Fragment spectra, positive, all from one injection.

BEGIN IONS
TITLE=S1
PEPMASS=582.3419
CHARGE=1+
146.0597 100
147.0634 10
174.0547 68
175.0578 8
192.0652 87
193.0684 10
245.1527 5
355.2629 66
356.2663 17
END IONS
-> Ion formula C34H48NO7+; adduct and structure open. Another ion of the same compound would help confirm this. RT 371 s.
Peaks: 355.2629 = C24H35O2+; 245.1527 = C16H21O2+; 192.0652 = C10H10NO3+; 174.0547 = C10H8NO2+; 146.0597 = C9H8NO+

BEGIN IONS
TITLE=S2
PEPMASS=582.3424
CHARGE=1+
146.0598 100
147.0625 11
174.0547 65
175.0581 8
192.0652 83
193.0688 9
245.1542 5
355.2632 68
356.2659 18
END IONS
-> Ion formula C34H48NO7+; adduct and structure open. Another ion of the same compound would help confirm this. RT 373 s.
Peaks: 355.2632 = C24H35O2+; 245.1542 = C16H21O2+; 192.0652 = C10H10NO3+; 174.0547 = C10H8NO2+; 146.0598 = C9H8NO+

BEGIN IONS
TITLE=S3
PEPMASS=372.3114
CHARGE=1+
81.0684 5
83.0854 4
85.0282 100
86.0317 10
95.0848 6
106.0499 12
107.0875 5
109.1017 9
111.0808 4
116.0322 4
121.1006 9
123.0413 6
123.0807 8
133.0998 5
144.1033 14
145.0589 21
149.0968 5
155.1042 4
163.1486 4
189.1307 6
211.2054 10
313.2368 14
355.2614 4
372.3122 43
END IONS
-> Ion formula C21H42NO4+; adduct and structure open. Class: Fatty Acyls. RT 376 s.
Peaks: 372.3122 = C21H42NO4+ (precursor); 313.2368 = C18H33O4+; 211.2054 = C14H27O+; 163.1486 = C12H19+; 149.0968 = C10H13O+; 123.0807 = C8H11O+; 121.1006 = C9H13+; 111.0808 = C7H11O+; 109.1017 = C8H13+; 106.0499 = C3H8NO3+; 95.0848 = C7H11+; 85.0282 = C4H5O2+; 83.0854 = C6H11+

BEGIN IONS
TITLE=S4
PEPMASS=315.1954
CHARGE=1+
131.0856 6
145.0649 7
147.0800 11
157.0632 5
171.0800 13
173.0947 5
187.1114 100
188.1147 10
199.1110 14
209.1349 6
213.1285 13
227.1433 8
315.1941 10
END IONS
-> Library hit: 1,4a-dimethyl-9-oxo-7-propan-2-yl-3,4,10,10a-tetrahydro-2H-phenanthrene-1-carboxylic acid; C20H26O3; [M+H]+; CC(C)c1ccc2c(c1)C(=O)CC1C(C)(C(=O)O)CCCC21C. Class: Lipids and lipid-like molecules / Prenol lipids. RT 381 s.
Peaks: 315.1941 = C20H27O3+ (precursor); 227.1433 = C16H19O+; 199.1110 = C14H15O+; 187.1114 = C13H15O+; 171.0800 = C12H11O+; 147.0800 = C10H11O+; 145.0649 = C10H9O+; 131.0856 = C10H11+

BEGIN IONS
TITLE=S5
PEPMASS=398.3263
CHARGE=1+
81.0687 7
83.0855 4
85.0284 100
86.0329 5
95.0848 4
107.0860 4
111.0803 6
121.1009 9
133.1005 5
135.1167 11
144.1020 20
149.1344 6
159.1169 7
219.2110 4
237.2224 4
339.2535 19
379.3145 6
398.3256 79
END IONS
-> Level 3: CAR 16:1 | C23H43NO4 | [M+H]+. RT 386 s.
Peaks: 398.3256 = C23H44NO4+ (precursor); 339.2535 = C20H35O4+; 219.2110 = C16H27+; 159.1169 = C12H15+; 144.1020 = C7H14NO2+; 135.1167 = C10H15+; 133.1005 = C10H13+; 121.1009 = C9H13+; 111.0803 = C7H11O+; 107.0860 = C8H11+; 95.0848 = C7H11+; 85.0284 = C4H5O2+; 83.0855 = C6H11+

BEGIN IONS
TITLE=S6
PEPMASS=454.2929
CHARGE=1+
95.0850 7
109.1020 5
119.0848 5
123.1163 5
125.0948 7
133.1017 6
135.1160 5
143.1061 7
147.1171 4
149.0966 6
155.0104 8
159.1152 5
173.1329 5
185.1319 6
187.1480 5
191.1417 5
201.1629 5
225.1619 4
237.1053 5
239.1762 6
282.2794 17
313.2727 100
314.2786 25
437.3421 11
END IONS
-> LPE 16:0, C21H44NO7P, [M+H]+; lysophosphatidylethanolamine by its class-specific fragments. RT 392 s.
Peaks: 313.2727 = C19H37O3+; 282.2794 = C18H36NO+; 239.1762 = C11H28O3P+; 225.1619 = C10H26O3P+; 201.1629 = C15H21+; 191.1417 = C13H19O+; 187.1480 = C14H19+; 185.1319 = C14H17+; 173.1329 = C13H17+; 155.0104 = C3H8O5P+; 149.0966 = C10H13O+; 147.1171 = C11H15+; 143.1061 = C8H15O2+; 135.1160 = C10H15+; 133.1017 = C10H13+; 123.1163 = C9H15+; 119.0848 = C9H11+; 95.0850 = C7H11+

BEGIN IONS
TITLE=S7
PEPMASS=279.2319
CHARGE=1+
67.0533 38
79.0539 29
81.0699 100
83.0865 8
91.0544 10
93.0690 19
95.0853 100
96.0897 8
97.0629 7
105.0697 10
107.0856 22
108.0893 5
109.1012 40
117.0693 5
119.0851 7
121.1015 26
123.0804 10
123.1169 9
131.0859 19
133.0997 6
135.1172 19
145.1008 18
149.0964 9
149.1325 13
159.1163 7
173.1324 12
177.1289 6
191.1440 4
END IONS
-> Ion formula C18H31O2+; adduct and structure open. Class: Fatty Acyls. RT 395 s.
Peaks: 149.1325 = C11H17+; 149.0964 = C10H13O+; 145.1008 = C11H13+; 135.1172 = C10H15+; 131.0859 = C10H11+; 123.1169 = C9H15+; 123.0804 = C8H11O+; 121.1015 = C9H13+; 119.0851 = C9H11+; 117.0693 = C9H9+; 109.1012 = C8H13+; 107.0856 = C8H11+; 105.0697 = C8H9+; 95.0853 = C7H11+; 93.0690 = C7H9+; 91.0544 = C7H7+; 81.0699 = C6H9+; 79.0539 = C6H7+; 67.0533 = C5H7+

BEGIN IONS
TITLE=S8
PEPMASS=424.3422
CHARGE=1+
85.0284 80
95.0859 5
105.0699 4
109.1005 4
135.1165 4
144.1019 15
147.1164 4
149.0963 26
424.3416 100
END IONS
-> Fragments are those of a acylcarnitine. Mass fits CAR 18:2, C25H45NO4, as [M+H]+. RT 396 s.
Peaks: 424.3416 = C25H46NO4+ (precursor); 149.0963 = C10H13O+; 147.1164 = C11H15+; 144.1019 = C7H14NO2+; 135.1165 = C10H15+; 109.1005 = C8H13+; 105.0699 = C8H9+; 95.0859 = C7H11+; 85.0284 = C4H5O2+

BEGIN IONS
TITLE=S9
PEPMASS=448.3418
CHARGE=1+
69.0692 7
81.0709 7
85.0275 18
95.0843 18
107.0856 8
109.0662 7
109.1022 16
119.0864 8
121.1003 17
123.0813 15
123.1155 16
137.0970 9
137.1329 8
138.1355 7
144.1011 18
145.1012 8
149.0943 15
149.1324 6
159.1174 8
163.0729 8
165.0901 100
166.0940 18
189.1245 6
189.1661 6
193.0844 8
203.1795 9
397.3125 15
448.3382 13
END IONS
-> Ion formula C27H46NO4+; adduct and structure open. RT 398 s.
Peaks: 448.3382 = C27H46NO4+ (precursor); 203.1795 = C15H23+; 165.0901 = C10H13O2+; 159.1174 = C12H15+; 149.1324 = C11H17+; 145.1012 = C11H13+; 144.1011 = C7H14NO2+; 137.1329 = C10H17+; 121.1003 = C9H13+; 107.0856 = C8H11+; 85.0275 = C4H5O2+; 69.0692 = C5H9+

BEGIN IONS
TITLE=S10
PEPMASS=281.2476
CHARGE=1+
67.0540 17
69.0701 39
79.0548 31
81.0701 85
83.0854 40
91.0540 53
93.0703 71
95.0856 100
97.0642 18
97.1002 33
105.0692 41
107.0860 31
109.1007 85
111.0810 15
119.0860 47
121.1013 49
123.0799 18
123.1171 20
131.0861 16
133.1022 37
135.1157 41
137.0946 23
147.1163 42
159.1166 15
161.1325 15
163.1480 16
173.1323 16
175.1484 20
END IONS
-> Ion formula C18H33O2+; adduct and structure open. Class: Fatty Acyls. RT 405 s.
Peaks: 163.1480 = C12H19+; 147.1163 = C11H15+; 135.1157 = C10H15+; 131.0861 = C10H11+; 123.1171 = C9H15+; 123.0799 = C8H11O+; 121.1013 = C9H13+; 119.0860 = C9H11+; 111.0810 = C7H11O+; 109.1007 = C8H13+; 107.0860 = C8H11+; 105.0692 = C8H9+; 97.1002 = C7H13+; 97.0642 = C6H9O+; 95.0856 = C7H11+; 93.0703 = C7H9+; 91.0540 = C7H7+; 83.0854 = C6H11+; 81.0701 = C6H9+; 79.0548 = C6H7+; 69.0701 = C5H9+; 67.0540 = C5H7+

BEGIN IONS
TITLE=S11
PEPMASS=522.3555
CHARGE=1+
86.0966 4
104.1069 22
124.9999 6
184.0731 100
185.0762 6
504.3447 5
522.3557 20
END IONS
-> Fragments are those of a lysophosphatidylcholine. Mass fits LPC 18:1, C26H52NO7P, as [M+H]+. RT 407 s.
Peaks: 522.3557 = C26H53NO7P+ (precursor); 504.3447 = C26H51NO6P+; 184.0731 = C5H15NO4P+; 124.9999 = C2H6O4P+; 104.1069 = C5H14NO+; 86.0966 = C5H12N+

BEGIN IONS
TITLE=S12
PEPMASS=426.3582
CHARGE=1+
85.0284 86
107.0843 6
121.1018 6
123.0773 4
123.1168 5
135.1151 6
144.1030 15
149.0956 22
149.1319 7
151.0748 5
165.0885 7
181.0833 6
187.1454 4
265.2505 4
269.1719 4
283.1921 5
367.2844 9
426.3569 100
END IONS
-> Fragments are those of a acylcarnitine. Mass fits CAR 18:1, C25H47NO4, as [M+H]+. RT 417 s.
Peaks: 426.3569 = C25H48NO4+ (precursor); 367.2844 = C22H39O4+; 151.0748 = C9H11O2+; 149.1319 = C11H17+; 149.0956 = C10H13O+; 123.1168 = C9H15+; 121.1018 = C9H13+; 85.0284 = C4H5O2+

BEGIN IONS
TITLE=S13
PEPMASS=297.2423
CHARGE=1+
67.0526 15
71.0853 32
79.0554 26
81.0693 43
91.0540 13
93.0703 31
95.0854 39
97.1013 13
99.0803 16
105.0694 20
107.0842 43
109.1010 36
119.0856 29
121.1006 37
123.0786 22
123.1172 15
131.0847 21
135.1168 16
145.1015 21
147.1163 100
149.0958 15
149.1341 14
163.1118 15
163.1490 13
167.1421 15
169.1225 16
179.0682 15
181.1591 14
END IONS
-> Ion formula C18H33O3+; adduct and structure open. RT 423 s.
Peaks: 181.1591 = C12H21O+; 169.1225 = C10H17O2+; 167.1421 = C11H19O+; 163.1118 = C11H15O+; 149.0958 = C10H13O+; 147.1163 = C11H15+; 145.1015 = C11H13+; 135.1168 = C10H15+; 131.0847 = C10H11+; 123.1172 = C9H15+; 121.1006 = C9H13+; 119.0856 = C9H11+; 109.1010 = C8H13+; 105.0694 = C8H9+; 99.0803 = C6H11O+; 97.1013 = C7H13+; 95.0854 = C7H11+; 93.0703 = C7H9+; 91.0540 = C7H7+; 81.0693 = C6H9+; 71.0853 = C5H11+

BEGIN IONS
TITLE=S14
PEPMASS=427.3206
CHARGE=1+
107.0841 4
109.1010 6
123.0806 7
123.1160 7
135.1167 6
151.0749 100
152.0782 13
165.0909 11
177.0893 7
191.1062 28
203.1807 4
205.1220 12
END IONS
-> Best ion formula, uncertain: C28H43O3+. Class: Prenol lipids. RT 432 s.
Peaks: 205.1220 = C13H17O2+; 191.1062 = C12H15O2+; 165.0909 = C10H13O2+; 151.0749 = C9H11O2+; 135.1167 = C10H15+; 123.1160 = C9H15+; 123.0806 = C8H11O+; 109.1010 = C8H13+
Possible structures for C28H42O3 [M+H]+ (probability): 13'-Hydroxy-gamma-tocotrienol, CC(=CCCC(C)=CCCC(C)=CCCC1(C)CCc2cc(O)c(C)c(C)c2O1)CO, p=0.29; none of these, p=0.71

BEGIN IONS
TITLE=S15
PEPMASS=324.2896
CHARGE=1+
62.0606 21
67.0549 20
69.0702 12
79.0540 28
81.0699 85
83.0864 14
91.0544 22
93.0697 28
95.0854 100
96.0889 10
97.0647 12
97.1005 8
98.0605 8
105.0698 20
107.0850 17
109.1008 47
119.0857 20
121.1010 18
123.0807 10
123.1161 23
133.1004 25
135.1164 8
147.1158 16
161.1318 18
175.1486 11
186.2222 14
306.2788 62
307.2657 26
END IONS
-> Ion formula C20H38NO2+; adduct and structure open. RT 435 s.
Peaks: 306.2788 = C20H36NO+; 186.2222 = C12H28N+; 175.1486 = C13H19+; 161.1318 = C12H17+; 147.1158 = C11H15+; 135.1164 = C10H15+; 133.1004 = C10H13+; 123.1161 = C9H15+; 123.0807 = C8H11O+; 121.1010 = C9H13+; 119.0857 = C9H11+; 109.1008 = C8H13+; 107.0850 = C8H11+; 105.0698 = C8H9+; 98.0605 = C5H8NO+; 97.1005 = C7H13+; 97.0647 = C6H9O+; 95.0854 = C7H11+; 93.0697 = C7H9+; 91.0544 = C7H7+; 83.0864 = C6H11+; 81.0699 = C6H9+; 79.0540 = C6H7+; 69.0702 = C5H9+; 67.0549 = C5H7+; 62.0606 = C2H8NO+

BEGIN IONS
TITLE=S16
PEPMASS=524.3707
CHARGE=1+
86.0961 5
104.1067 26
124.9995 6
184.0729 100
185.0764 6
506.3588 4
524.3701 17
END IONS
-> lysophosphatidylcholine; LPC 18:0; C26H54NO7P; [M+H]+. RT 438 s.
Peaks: 524.3701 = C26H55NO7P+ (precursor); 506.3588 = C26H53NO6P+; 184.0729 = C5H15NO4P+; 124.9995 = C2H6O4P+; 104.1067 = C5H14NO+; 86.0961 = C5H12N+

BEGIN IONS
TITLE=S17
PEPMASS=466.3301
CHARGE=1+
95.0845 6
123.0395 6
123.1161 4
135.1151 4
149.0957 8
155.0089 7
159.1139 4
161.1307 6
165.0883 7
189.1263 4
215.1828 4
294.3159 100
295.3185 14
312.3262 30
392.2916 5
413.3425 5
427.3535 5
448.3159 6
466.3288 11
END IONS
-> C23H49NO6P+; most likely C23H48NO6P as [M+H]+. No structure assigned. Class: Glycerophospholipids. RT 438 s.
Peaks: 466.3288 = C23H49NO6P+ (precursor); 448.3159 = C23H47NO5P+; 392.2916 = C20H43NO4P+; 312.3262 = C20H42NO+; 294.3159 = C20H40N+; 189.1263 = C13H17O+; 149.0957 = C10H13O+; 123.1161 = C9H15+; 95.0845 = C7H11+
Possible structures for C23H48NO6P [M+H]+ (probability): CCCCCCCCC=CCCCCCCCCNCCOP(=O)(O)OCC(O)CO (in silico), p=0.09; none of these, p=0.91

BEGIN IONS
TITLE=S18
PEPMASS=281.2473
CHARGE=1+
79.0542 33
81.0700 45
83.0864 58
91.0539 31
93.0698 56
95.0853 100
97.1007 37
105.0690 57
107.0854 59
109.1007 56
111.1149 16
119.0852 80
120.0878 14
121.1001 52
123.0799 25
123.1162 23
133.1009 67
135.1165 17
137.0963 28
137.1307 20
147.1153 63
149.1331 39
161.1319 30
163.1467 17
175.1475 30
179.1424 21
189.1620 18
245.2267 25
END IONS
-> Ion formula C18H33O2+; adduct and structure open. Class: Fatty Acyls. RT 481 s.
Peaks: 245.2267 = C18H29+; 179.1424 = C12H19O+; 149.1331 = C11H17+; 137.0963 = C9H13O+; 135.1165 = C10H15+; 133.1009 = C10H13+; 123.1162 = C9H15+; 123.0799 = C8H11O+; 121.1001 = C9H13+; 119.0852 = C9H11+; 109.1007 = C8H13+; 107.0854 = C8H11+; 105.0690 = C8H9+; 97.1007 = C7H13+; 95.0853 = C7H11+; 93.0698 = C7H9+; 91.0539 = C7H7+; 81.0700 = C6H9+; 79.0542 = C6H7+

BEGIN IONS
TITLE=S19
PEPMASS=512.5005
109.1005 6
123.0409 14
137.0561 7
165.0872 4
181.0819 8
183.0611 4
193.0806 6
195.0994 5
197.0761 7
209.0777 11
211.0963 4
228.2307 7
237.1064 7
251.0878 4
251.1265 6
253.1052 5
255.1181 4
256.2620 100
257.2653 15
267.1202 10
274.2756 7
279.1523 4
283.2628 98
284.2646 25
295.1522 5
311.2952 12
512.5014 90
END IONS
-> Unassigned. RT 542 s.

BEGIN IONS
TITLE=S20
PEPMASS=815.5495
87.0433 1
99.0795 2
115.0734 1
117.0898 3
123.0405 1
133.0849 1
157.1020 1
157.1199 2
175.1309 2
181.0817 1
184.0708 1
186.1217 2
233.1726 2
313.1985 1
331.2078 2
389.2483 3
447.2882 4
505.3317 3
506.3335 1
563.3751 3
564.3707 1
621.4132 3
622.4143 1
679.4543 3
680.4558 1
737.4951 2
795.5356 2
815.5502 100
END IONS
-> No confident match or formula. RT 571 s.

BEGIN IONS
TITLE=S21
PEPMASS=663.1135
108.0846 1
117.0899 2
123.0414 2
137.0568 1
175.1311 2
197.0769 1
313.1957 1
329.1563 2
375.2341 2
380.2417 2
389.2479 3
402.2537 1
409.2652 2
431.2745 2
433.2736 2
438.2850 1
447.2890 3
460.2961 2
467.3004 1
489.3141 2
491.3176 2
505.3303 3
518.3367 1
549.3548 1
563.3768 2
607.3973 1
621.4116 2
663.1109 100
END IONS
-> Unknown. RT 619 s.

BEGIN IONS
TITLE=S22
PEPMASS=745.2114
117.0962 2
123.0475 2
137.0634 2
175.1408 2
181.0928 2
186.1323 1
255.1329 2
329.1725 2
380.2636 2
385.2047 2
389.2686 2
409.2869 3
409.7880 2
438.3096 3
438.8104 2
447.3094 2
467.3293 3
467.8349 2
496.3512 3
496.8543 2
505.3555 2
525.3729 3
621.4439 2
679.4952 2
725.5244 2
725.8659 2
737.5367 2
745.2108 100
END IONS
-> Not annotated. RT 686 s.

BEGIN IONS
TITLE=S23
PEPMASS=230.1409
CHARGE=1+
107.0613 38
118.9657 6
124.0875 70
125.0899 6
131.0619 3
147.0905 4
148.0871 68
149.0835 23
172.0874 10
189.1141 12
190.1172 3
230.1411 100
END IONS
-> Ion formula C12H16N5+; adduct and structure open. Class: Diazines. RT 732 s.
Peaks: 230.1411 = C12H16N5+ (precursor); 189.1141 = C10H13N4+; 172.0874 = C10H10N3+; 148.0871 = C8H10N3+; 147.0905 = C9H11N2+; 124.0875 = C6H10N3+

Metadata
Organism: Mus musculus
MS platform: maXis
Preparation in this study: Fecal samples extracted with methanol; C18 reversed-phase UHPLC, Bruker maXis Impact, positive polarity LC-MS/MS.
Extract: methanol
Material: feces
Method: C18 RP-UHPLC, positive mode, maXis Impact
Project: SEED Mouse Fecal
Accession: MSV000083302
